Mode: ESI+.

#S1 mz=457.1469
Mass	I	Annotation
457.1461	31	C22H26NaO9+ (precursor)
332.1498	4
233.0766	9
232.0705	100	C11H13NaO4+•
217.0471	10	C10H10NaO4+
137.0592	3
104.1066	4
86.0964	4
Ion C22H26NaO9+, likely [M+Na]+ of C22H26O9; structure open. It comes off at 3.5 min.
Chance of each structure for C22H26O9 [M+Na]+: COc1cc(C(=O)C(CO)Oc2c(OC)cc(C=CCO)cc2OC)cc(OC)c1O (in silico): 0.12; COc1cc(C(O)C(CO)Oc2c(OC)cc(C=CCO)cc2OC)cc2c1OCO2 (in silico): 0.05; not listed: 0.83

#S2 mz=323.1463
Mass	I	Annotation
323.1458	100	C15H24NaO6+ (precursor)
305.1755	9
165.0910	4	C10H13O2+
161.0591	5	C10H9O2+
153.0912	12	C9H13O2+
149.0966	8	C10H13O+
137.0957	5	C9H13O+
137.0596	10	C8H9O2+
135.0803	18	C9H11O+
127.1118	5	C8H15O+
123.0805	10	C8H11O+
111.0805	11	C7H11O+
109.0645	8	C7H9O+
107.0856	11	C8H11+
105.0698	9	C8H9+
99.0801	4	C6H11O+
99.0442	9	C5H7O2+
95.0495	5	C6H7O+
93.0699	4	C7H9+
81.0698	4	C6H9+
69.0338	5	C4H5O+
55.0548	5	C4H7+
Composition C15H24NaO6+; not identified further. Another ion of the same compound would help confirm this. It comes off at 3.6 min.

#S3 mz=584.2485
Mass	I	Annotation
286.0917	12	C12H16NO7+
269.0836	4
268.0813	76	C12H14NO6+
250.0708	8	C12H12NO5+
232.0611	5	C12H10NO4+
187.1118	8	C13H15O+
184.0730	6
147.0802	3
133.0651	6	C9H9O+
127.0390	6	C6H7O3+
125.0426	4
124.0392	100	C6H6NO2+
109.0285	6	C6H5O2+
107.0491	48	C7H7O+
106.0287	30	C6H4NO+
85.0284	6	C4H5O2+
81.0335	5	C5H5O+
69.0338	4	C4H5O+
Composition C31H38NO10+; not identified further. It comes off at 3.6 min.

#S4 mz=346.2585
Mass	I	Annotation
328.2471	15	C18H34NO4+ (H2O lost)
315.0862	12
211.1324	15
175.0757	7	C11H11O2+
163.1118	14	C11H15O+
160.1332	16	C8H18NO2+
136.0390	7	C7H6NO2+
130.1225	65	C7H16NO+
126.0913	6	C7H12NO+
125.0960	11	C8H13O+
111.0439	12	C6H7O2+
109.0648	6	C7H9O+
107.0853	12	C8H11+
101.0596	12	C5H9O2+
99.0440	11	C5H7O2+
97.1015	12	C7H13+
95.0854	13	C7H11+
83.0858	13	C6H11+
81.0699	11	C6H9+
67.0546	7	C5H7+
60.0448	100	C2H6NO+
55.0546	16	C4H7+
Ion C18H36NO5+, likely [M+H]+ of C18H35NO5; structure open. It comes off at 3.6 min.

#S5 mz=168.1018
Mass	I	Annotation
168.1017	24	C9H14NO2+ (precursor)
150.0910	8	C9H12NO+ (H2O lost)
123.0803	4
109.0648	3
108.0807	100	C7H10N+ (C2H4O2 lost)
107.0854	5	C8H11+ (CH3NO2 lost)
95.0855	4	C7H11+ (C2H3NO2 lost)
81.0701	3
55.0183	3
Composition C9H14NO2+; not identified further. Possibly formed in the source. It comes off at 3.6 min.

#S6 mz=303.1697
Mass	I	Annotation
303.1693	7	C17H23N2O3+ (precursor)
285.1592	6	C17H21N2O2+ (H2O lost)
275.1749	19	C16H23N2O2+ (CO lost)
261.1596	5	C15H21N2O2+ (C2H2O lost)
233.1646	7	C14H21N2O+ (C3H2O2 lost)
178.0861	47	C10H12NO2+
151.0948	4
150.0912	100	C9H12NO+
136.0756	29	C8H10NO+
134.0963	5	C9H12N+
126.0912	49	C7H12NO+
108.0806	33	C7H10N+
83.0856	30	C6H11+
55.0547	14	C4H7+
Composition C17H23N2O3+; not identified further. It comes off at 3.7 min.

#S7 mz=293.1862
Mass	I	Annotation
275.1735	4
169.1054	5
168.1018	100	C9H14NO2+
150.0912	15	C9H12NO+
126.0912	7	C7H12NO+
108.0807	34	C7H10N+
83.0856	4	C6H11+
Composition C16H25N2O3+; not identified further. It comes off at 3.7 min.

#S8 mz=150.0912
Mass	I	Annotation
150.0910	100	C9H12NO+ (precursor)
133.1009	4
131.0854	8
123.0803	48	C8H11O+ (HCN lost)
122.0962	4	C8H12N+ (CO lost)
121.1011	12
121.0646	7	C8H9O+ (CH3N lost)
109.0647	7	C7H9O+ (C2H3N lost)
108.0808	20	C7H10N+ (C2H2O lost)
107.0854	15	C8H11+ (HNCO lost)
107.0491	5	C7H7O+ (C2H5N lost)
105.0698	23	C8H9+ (CH3NO lost)
105.0335	12	C7H5O+ (C2H7N lost)
95.0855	13	C7H11+ (C2HNO lost)
95.0492	7	C6H7O+ (C3H5N lost)
93.0698	27	C7H9+ (C2H3NO lost)
91.0542	13	C7H7+ (C2H5NO lost)
81.0699	10	C6H9+ (C3H3NO lost)
79.0544	10	C6H7+ (C3H5NO lost)
69.0338	6	C4H5O+ (C5H7N lost)
67.0546	7	C5H7+ (C4H5NO lost)
55.0183	6	C3H3O+ (C6H9N lost)
Composition C9H12NO+; not identified further. Possibly formed in the source. It comes off at 3.7 min.

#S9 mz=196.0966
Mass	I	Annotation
196.0966	59	C10H14NO3+ (precursor)
178.0862	14	C10H12NO2+ (H2O lost)
168.1018	13	C9H14NO2+ (CO lost)
150.0912	25	C9H12NO+ (CH2O2 lost)
149.0959	3
137.0596	3
136.0757	39	C8H10NO+ (C2H4O2 lost)
135.0802	4	C9H11O+ (CH3NO2 lost)
123.0804	3
109.0648	3
108.0807	100	C7H10N+ (C3H4O3 lost)
95.0856	3
93.0697	4
Composition C10H14NO3+; not identified further. It comes off at 3.7 min.

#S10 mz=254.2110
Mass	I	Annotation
254.2119	100	C15H28NO2+ (precursor)
181.0499	5
169.0859	10
154.1589	4	C10H20N+
141.0909	4	C8H13O2+
139.1227	2
137.1327	4	C10H17+
135.1171	2	C10H15+
123.0805	2	C8H11O+
116.0706	2	C5H10NO2+
112.0758	10	C6H10NO+
101.0597	11	C5H9O2+
100.0755	5	C5H10NO+
95.0854	16	C7H11+
93.0699	2	C7H9+
88.0394	4	C3H6NO2+
85.0285	8	C4H5O2+
84.0809	5	C5H10N+
81.0701	30	C6H9+
71.0494	13	C4H7O+
67.0546	4	C5H7+
55.0548	6	C4H7+
Composition C15H28NO2+; not identified further. It comes off at 3.7 min.

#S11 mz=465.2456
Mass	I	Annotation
465.2447	100	C23H38NaO8+ (precursor)
407.2012	5
281.1359	6	C13H22NaO5+
265.1418	4	C13H22NaO4+
251.1251	52	C12H20NaO4+
237.1103	6	C11H18NaO4+
219.1000	4	C11H16NaO3+
195.0991	7	C9H16NaO3+
181.0825	4	C8H14NaO3+
167.0697	4	C9H11O3+
163.0739	4
151.0733	25	C7H12NaO2+
137.0957	4	C9H13O+
125.0962	6	C8H13O+
125.0596	4	C7H9O2+
123.0413	6	C5H8NaO2+
109.0646	4	C7H9O+
99.0443	4	C5H7O2+
95.0491	5	C6H7O+
80.0233	5
79.0549	3	C6H7+
70.0653	4
Ion C23H38NaO8+, likely [M+Na]+ of C23H38O8; structure open. It comes off at 3.7 min.

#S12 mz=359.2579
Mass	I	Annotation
359.2580	74	C23H35O3+ (precursor)
189.1276	100	C13H17O+
175.1122	37	C12H15O+
171.1166	40	C13H15+
163.1118	38	C11H15O+
147.1168	43	C11H15+
145.1012	59	C11H13+
137.0961	42	C9H13O+
135.0804	56	C9H11O+
133.1014	47	C10H13+
125.0962	69	C8H13O+
123.0801	47	C8H11O+
121.1012	53	C9H13+
119.0853	60	C9H11+
109.1013	95	C8H13+
109.0647	65	C7H9O+
107.0855	57	C8H11+
99.0440	68	C5H7O2+
97.1012	40	C7H13+
95.0852	66	C7H11+
93.0698	62	C7H9+
81.0701	38	C6H9+
Best ion formula, uncertain: C23H35O3+. It comes off at 3.7 min.

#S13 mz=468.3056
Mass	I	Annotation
468.3080	100	C24H42N3O6+ (precursor)
422.3009	18	C23H40N3O4+ (CH2O2 lost)
300.1826	3
277.2169	3
156.0767	43	C6H10N3O2+
125.0961	4	C8H13O+
121.1011	3
112.0869	5	C5H10N3+
110.0712	79	C5H8N3+
109.1012	8	C8H13+
107.0856	4	C8H11+
97.1012	4	C7H13+
95.0855	3
95.0604	8	C5H7N2+
93.0699	4	C7H9+
83.0857	3
83.0606	3	C4H7N2+
81.0700	4	C6H9+
69.0702	3
67.0546	5	C5H7+
55.0547	3
Ion C24H42N3O6+, likely [M+H]+ of C24H41N3O6; structure open. It comes off at 3.7 min.

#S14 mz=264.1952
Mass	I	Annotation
264.1954	100	C16H26NO2+ (precursor)
247.1321	5
205.1224	5	C13H17O2+ (C3H9N lost)
187.1114	3	C13H15O+ (C3H11NO lost)
178.1589	46	C12H20N+ (C4H6O2 lost)
150.1279	6	C10H16N+
145.1012	2
137.0958	2
135.0804	2
133.1012	3	C10H13+
123.0804	2
121.1012	2
119.0854	3	C9H11+
109.1010	2
109.0648	2
105.0697	4	C8H9+
99.0439	3	C5H7O2+
95.0855	3	C7H11+
95.0489	3	C6H7O+
93.0696	3	C7H9+
87.0441	13	C4H7O2+
81.0696	4	C6H9+
Best ion formula, uncertain: C16H26NO2+. It comes off at 3.7 min.

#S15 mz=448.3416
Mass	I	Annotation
448.3419	10	C27H46NO4+ (precursor)
431.3349	14
430.3314	100	C27H44NO3+ (H2O lost)
273.2211	9	C19H29O+
255.2100	4
161.1327	5	C12H17+
128.0702	7	C6H10NO2+
100.0756	6	C5H10NO+
Composition C27H46NO4+; not identified further. Class: Steroids and steroid derivatives. It comes off at 3.7 min.

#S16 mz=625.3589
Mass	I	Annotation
594.3353	7
593.3330	40	C33H45N4O6+ (CH4O lost)
469.2527	13
468.2491	83	C26H34N3O5+
408.2261	4
345.1762	9
344.1730	100	C19H24N2O4+•
343.1652	35	C19H23N2O4+
329.1492	12	C18H21N2O4+
301.1540	35	C17H21N2O3+
289.1544	8	C16H21N2O3+
285.1591	10	C17H21N2O2+
273.1605	3
271.1442	4	C16H19N2O2+
231.1127	11	C13H15N2O2+
180.1019	7	C10H14NO2+
126.0913	8	C7H12NO+
83.0857	10	C6H11+
55.0547	5	C4H7+
Ion C34H49N4O7+, likely [M+H]+ of C34H48N4O7; structure open. Class: Tetrapyrroles and derivatives. It comes off at 3.8 min.

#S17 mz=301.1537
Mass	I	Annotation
301.1505	9
283.1068	4
273.1596	22	C16H21N2O2+ (CO lost)
259.1447	7	C15H19N2O2+ (C2H2O lost)
241.1000	8
231.1490	11	C14H19N2O+ (C3H2O2 lost)
181.0491	5
173.1324	11	C13H17+
159.1169	4	C12H15+
157.1019	4	C12H13+
149.0837	3
148.0756	100	C9H10NO+
145.1010	4	C11H13+
138.0909	8	C8H12NO+
136.0757	20	C8H10NO+
135.0681	11	C8H9NO+•
131.0855	5	C10H11+
124.0762	5	C7H10NO+
121.0648	4	C8H9O+
107.0492	10	C7H7O+
95.0855	4	C7H11+
Composition C17H21N2O3+; not identified further. It comes off at 3.8 min.

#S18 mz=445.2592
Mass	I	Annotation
445.2585	59	C26H37O6+ (precursor)
427.2478	37	C26H35O5+ (H2O lost)
409.2367	24	C26H33O4+ (2 H2O lost)
385.2372	62	C24H33O4+ (C2H4O2 lost)
367.2265	49	C24H31O3+ (C2H6O3 lost)
349.2161	40	C24H29O2+ (C2H8O4 lost)
325.2153	45	C22H29O2+
307.2050	25	C22H27O+
303.1582	64	C18H23O4+
285.1483	17	C18H21O3+
257.1534	26	C17H21O2+
243.1378	100	C16H19O2+
239.1430	18	C17H19O+
225.1277	24	C16H17O+
213.1273	19	C15H17O+
197.1324	31	C15H17+
183.1168	18	C14H15+
171.1166	32	C13H15+
165.0912	18	C10H13O2+
137.0956	17	C9H13O+
109.1012	19	C8H13+
95.0854	23	C7H11+
Composition C26H37O6+; not identified further. It comes off at 3.8 min.

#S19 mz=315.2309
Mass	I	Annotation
315.2319	39	C21H31O2+ (precursor)
297.2204	12	C21H29O+ (H2O lost)
297.1851	18
273.1845	18	C18H25O2+ (C3H6 lost)
255.1743	18	C18H23O+ (C3H8O lost)
227.1793	12	C17H23+ (C4H8O2 lost)
215.1794	14	C16H23+
213.1634	24	C16H21+
201.1636	37	C15H21+
199.1479	13	C15H19+
187.1479	100	C14H19+
173.1324	26	C13H17+
171.1166	27	C13H15+
161.1322	28	C12H17+
159.1167	49	C12H15+
157.1013	21	C12H13+
145.1011	78	C11H13+
131.0855	13	C10H11+
119.0850	14	C9H11+
99.0443	14	C5H7O2+
83.0857	24	C6H11+
69.0702	12	C5H9+
Composition C21H31O2+; not identified further. It comes off at 3.9 min.

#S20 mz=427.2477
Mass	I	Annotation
409.2357	100	C26H33O4+ (H2O lost)
391.2263	59	C26H31O3+ (2 H2O lost)
367.2271	22	C24H31O3+ (C2H4O2 lost)
363.2303	22
349.2188	20
213.1276	60	C15H17O+
185.1323	26	C14H17+
171.1168	24	C13H15+
165.0904	25	C10H13O2+
157.1013	21	C12H13+
149.0961	25	C10H13O+
126.0913	24
125.0962	40	C8H13O+
123.0802	18	C8H11O+
121.1009	47	C9H13+
119.0856	17	C9H11+
107.0856	49	C8H11+
97.1012	20	C7H13+
95.0854	40	C7H11+
93.0699	25	C7H9+
83.0856	25	C6H11+
81.0699	43	C6H9+
Composition C26H35O5+; not identified further. Co-elutes with S18, which gives this ion as a fragment: possibly formed in the source. It comes off at 3.9 min.

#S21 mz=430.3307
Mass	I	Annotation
430.3312	100	C27H44NO3+ (precursor)
371.2582	5	C24H35O3+ (C3H9N lost)
353.2470	4	C24H33O2+ (C3H11NO lost)
303.1589	7
273.2201	3
243.1379	13	C16H19O2+
239.1434	4
171.1163	7	C13H15+
165.0911	4	C10H13O2+
161.1319	5	C12H17+
128.0705	28	C6H10NO2+
125.0963	5	C8H13O+
123.0803	5	C8H11O+
119.0853	4	C9H11+
109.1013	4	C8H13+
107.0851	8	C8H11+
100.0752	4	C5H10NO+
99.0439	5	C5H7O2+
95.0854	6	C7H11+
85.0649	4	C5H9O+
83.0855	5	C6H11+
81.0700	7	C6H9+
Composition C27H44NO3+; not identified further. It comes off at 3.9 min.

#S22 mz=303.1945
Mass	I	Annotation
303.1959	100	C19H27O3+ (precursor)
285.1847	30	C19H25O2+ (H2O lost)
257.1895	45	C18H25O+ (CH2O2 lost)
247.1326	11	C15H19O3+ (C4H8 lost)
243.1373	9	C16H19O2+ (C3H8O lost)
239.1802	19	C18H23+ (CH2O2 + H2O lost)
180.1018	14
175.1116	11	C12H15O+
173.0962	12	C12H13O+
149.0963	13	C10H13O+
145.1010	13	C11H13+
135.0802	12	C9H11O+
124.0756	11
123.0442	11	C7H7O2+
121.1017	9	C9H13+
121.0649	11	C8H9O+
107.0854	16	C8H11+
107.0492	11	C7H7O+
105.0699	11	C8H9+
95.0856	11	C7H11+
93.0699	18	C7H9+
81.0700	14	C6H9+
Composition C19H27O3+; not identified further. It comes off at 3.9 min.

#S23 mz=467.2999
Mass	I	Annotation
361.2726	51	C23H37O3+
351.1777	62
301.2522	54	C21H33O+
233.1537	41	C15H21O2+
187.1481	56	C14H19+
173.1325	45	C13H17+
171.1163	63	C13H15+
161.1329	44	C12H17+
159.1172	48	C12H15+
157.1012	37	C12H13+
145.1010	47	C11H13+
123.1168	42	C9H15+
123.0804	37	C8H11O+
121.1013	42	C9H13+
119.0855	45	C9H11+
113.0962	100	C7H13O+
109.1011	45	C8H13+
107.0853	43	C8H11+
95.0855	63	C7H11+
85.0649	38	C5H9O+
81.0699	47	C6H9+
69.0702	38	C5H9+
Composition C26H43O7+; not identified further. It comes off at 3.9 min.

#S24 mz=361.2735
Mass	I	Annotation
361.2748	98	C23H37O3+ (precursor)
301.2529	87	C21H33O+ (C2H4O2 lost)
233.1538	85	C15H21O2+
227.1789	58	C17H23+
213.1640	100	C16H21+
187.1478	66	C14H19+
173.1324	86	C13H17+
171.1171	61	C13H15+
167.0702	48	C9H11O3+
163.1116	41	C11H15O+
161.1324	75	C12H17+
159.1167	65	C12H15+
157.1010	47	C12H13+
145.1009	59	C11H13+
133.1012	60	C10H13+
121.1008	60	C9H13+
119.0856	57	C9H11+
107.0854	67	C8H11+
95.0855	65	C7H11+
85.0649	51	C5H9O+
85.0285	67	C4H5O2+
81.0700	84	C6H9+
Composition C23H37O3+; not identified further. It comes off at 3.9 min.

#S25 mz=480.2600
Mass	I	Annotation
283.1689	40	C19H23O2+
189.1276	24	C13H17O+
147.0802	4	C10H11O+
133.1008	6
133.0652	4	C9H9O+
125.0957	10
119.0854	3
107.0854	4
107.0491	100	C7H7O+
85.0283	9	C4H5O2+
71.0496	3
2-[1,7-bis(4-hydroxyphenyl)heptan-3-yloxy]-6-(hydroxymethyl)oxane-3,4,5-triol, C25H34O8, [M+NH4]+, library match (level 2). SMILES OCC1OC(OC(CCCCc2ccc(O)cc2)CCc2ccc(O)cc2)C(O)C(O)C1O Regioisomers cannot be ruled out by MS2. Compound class: Phenylpropanoids and polyketides / Diarylheptanoids. It comes off at 3.9 min.

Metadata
Source: Homo sapiens
Mass spectrometer: Q Exactive
Material: stool
Extract: ethanol-water (9:1)
Time: visit 2
Method: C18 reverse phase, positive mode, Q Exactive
Treatment: sleep restriction/sleep loss
Project: ONR Primary - Stool
Keywords: metabolomics, GNPS, Humans, Sleep
